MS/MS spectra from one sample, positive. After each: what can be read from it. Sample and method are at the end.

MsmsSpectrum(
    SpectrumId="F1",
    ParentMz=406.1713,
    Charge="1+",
    ms2={70.0660: 0.13, 85.0291: (0.14, "C4H5O2+"), 93.0705: (0.10, "C7H9+"), 107.0499: (0.19, "C7H7O+"), 121.0654: (0.50, "C8H9O+"), 149.0605: (0.19, "C9H9O2+"), 177.0552: (0.79, "C10H9O3+"), 178.0582: 0.13, 209.0814: (1.00, "C11H13O4+"), 210.0856: 0.16}
)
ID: Ion formula C17H28NO10+; adduct and structure open. Eluted at 219 s.

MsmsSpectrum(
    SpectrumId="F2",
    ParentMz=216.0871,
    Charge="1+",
    ms2={70.0660: (0.38, "C4H8N+"), 81.0342: (0.15, "C5H5O+"), 101.0240: (0.14, "C4H5O3+"), 116.0711: (0.18, "C5H10NO2+"), 129.0552: (0.30, "C6H9O3+"), 155.0707: (0.13, "C8H11O3+"), 170.0816: (0.27, "C8H12NO3+"), 198.0766: (1.00, "C9H12NO4+"), 199.0791: 0.15, 216.0857: (0.14, "C9H14NO5+ (precursor)")}
)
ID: Ion formula C9H14NO5+; adduct and structure open. Likely class: Carboxylic acids and derivatives. Eluted at 219 s.

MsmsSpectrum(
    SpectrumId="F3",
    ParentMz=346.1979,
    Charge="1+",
    ms2={72.0816: (0.73, "C4H10N+"), 86.0972: (0.96, "C5H12N+"), 107.0498: (1.00, "C7H7O+"), 108.0527: 0.11, 130.0872: (0.12, "C6H12NO2+"), 137.0600: (0.10, "C8H9O2+"), 185.1655: (0.43, "C10H21N2O+"), 213.1600: (0.52, "C11H21N2O2+"), 243.1140: (0.20, "C14H15N2O2+"), 281.1504: (0.11, "C14H21N2O4+")}
)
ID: C15H28N3O6+; most likely C15H27N3O6 as [M+H]+. No structure assigned. Eluted at 220 s.

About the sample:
Organism or sample type: Cyrtopodium glutiniferum
Instrument: Q Exactive Plus
Preparation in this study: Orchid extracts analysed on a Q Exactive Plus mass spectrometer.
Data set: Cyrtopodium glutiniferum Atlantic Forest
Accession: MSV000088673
